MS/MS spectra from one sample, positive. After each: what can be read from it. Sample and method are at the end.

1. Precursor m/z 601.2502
109.0287[17] = C6H5O2+, 127.0391[100] = C6H7O3+, 133.1010[50] = C10H13+, 135.0809[16] = C9H11O+, 137.0966[37] = C9H13O+, 145.0500[26] = C6H9O4+, 149.1329[14] = C11H17+, 191.1440[97] = C13H19O+, 192.1475[15], 209.1551[21], 213.0411[22], 231.0503[35] = C9H11O7+, 291.0707[13] = C11H15O9+, 375.0953[19]
Likely formula C28H40O14 ([M+H]+, ion C28H41O14+). Confidence 0.95. Elutes at 274 s.
Ranked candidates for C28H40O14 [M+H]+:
- CC1=CC(=O)CC(C)(C)C1C=CC(C)OC1OC(COC(=O)CC(=O)O)C(O)C(OC(=O)CC(C)(O)CC(=O)O)C1O (in silico) (19%)
- something else (81%)

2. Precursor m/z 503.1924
137.0598[100] = C8H9O2+, 138.0628[9], 161.0600[21] = C10H9O2+, 175.0758[33] = C11H11O2+, 187.0758[18] = C12H11O2+, 199.0756[11] = C13H11O2+, 219.0811[9] = C16H11O+, 251.1073[36] = C17H15O2+, 279.1020[32] = C18H15O3+, 280.1065[9], 291.1021[19] = C19H15O3+, 292.1085[11] = C19H16O3+•, 311.1284[36] = C19H19O4+, 323.1286[10] = C20H19O4+
[M+H-H2O]+, C26H32O11, OC1C(O)C(CO)OC(Oc2ccc(C3Oc4c(OC)cc(C=CCO)cc4C3CO)cc2OC)C1O, Dehydrodiconiferyl alcohol 4-O-beta-D-glucopyranoside [level 2] No standard was run, so an isomer is possible. Belongs to Phenylpropanoids and polyketides / 2-arylbenzofuran flavonoids. Elutes at 284 s.

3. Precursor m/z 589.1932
127.0398[8] = C6H7O3+, 137.0597[100] = C8H9O2+, 138.0630[11], 161.0599[17] = C10H9O2+, 175.0750[30] = C11H11O2+, 187.0750[13] = C12H11O2+, 199.0756[11] = C13H11O2+, 251.1080[24] = C17H15O2+, 279.1018[32] = C18H15O3+, 280.1061[10], 291.1021[16] = C19H15O3+, 311.1275[61] = C19H19O4+, 312.1325[15], 323.1278[27] = C20H19O4+
The ion is C29H33O13+. Confidence 0.99. Elutes at 296 s.

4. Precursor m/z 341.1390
105.0333[100] = C7H5O+, 106.0382[10], 129.0703[11] = C10H9+, 137.0598[66] = C8H9O2+, 147.0809[9] = C10H11O+, 161.0580[10], 175.0756[20] = C11H11O2+, 191.0853[10] = C15H11+, 219.0803[21] = C16H11O+, 231.0779[11], 248.0854[9], 251.1057[35] = C17H15O2+ (loss of C3H6O3), 252.1130[11], 279.0995[11]
The ion is C20H21O5+. Confidence 0.94. Elutes at 286 s.

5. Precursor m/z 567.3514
185.0925[14] = C8H13N2O3+, 224.1032[21] = C10H14N3O3+, 242.1136[65] = C10H16N3O4+, 258.1452[12] = C11H20N3O4+, 327.2029[67] = C15H27N4O4+, 328.2080[12], 355.1985[100] = C16H27N4O5+, 356.2015[21], 426.2727[22], 454.2676[58], 455.2696[15], 468.2818[10] = C22H38N5O6+ (loss of C5H9NO), 539.3555[23] = C26H47N6O6+ (loss of CO), 567.3498[34] = C27H47N6O7+ (precursor)
Likely formula C27H46N6O7 ([M+H]+, ion C27H47N6O7+). Class: Carboxylic acids and derivatives. Confidence 1.00. Elutes at 282 s.
Ranked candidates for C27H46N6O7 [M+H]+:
- Cyclo(glycylleucylvalylleucylprolylseryl), CC(C)CC1N=C(O)C(C(C)C)N=C(O)C(CC(C)C)N=C(O)CN=C(O)C(CO)N=C(O)C2CCCN2C1=O (9%)
- CCC(C)C1NC(=O)CNC(=O)C(CO)NC(=O)C2CCCN2C(=O)C(C(C)CC)NC(=O)C(C(C)C)NC1=O (in silico) (6%)
- something else (85%)

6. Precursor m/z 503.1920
137.0598[100] = C8H9O2+, 138.0634[9], 161.0600[24] = C10H9O2+, 175.0759[36] = C11H11O2+, 187.0755[18] = C12H11O2+, 199.0757[13] = C13H11O2+, 251.1071[35] = C17H15O2+, 279.1017[35] = C18H15O3+, 280.1065[10], 291.1024[21] = C19H15O3+, 292.1078[12], 311.1282[44] = C19H19O4+, 312.1316[11], 323.1285[14] = C20H19O4+
[M+H-H2O]+, C26H32O11, c1(OC)cc(C=CCO)cc2c1OC(c1ccc(OC3OC(CO)C(O)C(O)C3O)c(OC)c1)C2CO, Dehydrodiconiferyl alcohol 4-O-beta-D-glucopyranoside [level 2] Regioisomers cannot be ruled out by MS2. (Phenylpropanoids and polyketides > 2-arylbenzofuran flavonoids). Elutes at 283 s.

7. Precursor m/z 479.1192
105.0357[15], 129.0188[29] = C5H5O4+, 139.0033[39], 147.0435[20] = C9H7O2+, 157.0118[14], 201.0187[56], 202.0252[27], 203.0342[77] = C11H7O4+, 215.0346[20] = C12H7O4+, 217.1577[16], 269.0813[34] = C16H13O4+, 287.0922[100] = C16H15O5+, 288.0917[16], 315.0901[15]
The ion is C22H23O12+. Class: Coumarins and derivatives. Confidence 0.95. Elutes at 275 s.

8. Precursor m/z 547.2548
133.0636[11], 157.1020[11] = C12H13+, 159.0795[11], 161.0598[100] = C10H9O2+, 175.0748[18] = C11H11O2+, 191.0683[14], 199.1131[16], 205.0488[14] = C11H9O4+, 321.1858[11] = C22H25O2+, 349.1795[16] = C23H25O3+, 363.1953[14] = C24H27O3+, 367.1907[17] = C23H27O4+, 369.2051[13] = C23H29O4+, 423.2195[13]
The ion is C29H39O10+. Confidence 0.94. Elutes at 273 s.

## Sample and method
Source given for the study: food metagenome
Mass spectrometer: maXis
Study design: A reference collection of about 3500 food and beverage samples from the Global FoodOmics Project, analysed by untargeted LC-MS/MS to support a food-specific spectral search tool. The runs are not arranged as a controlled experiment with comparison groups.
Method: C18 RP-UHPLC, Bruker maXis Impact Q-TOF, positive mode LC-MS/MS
Material: food and beverage
Extract: ethanol
Data set: Global Foodomics dataset 3500
Keywords: food
Repository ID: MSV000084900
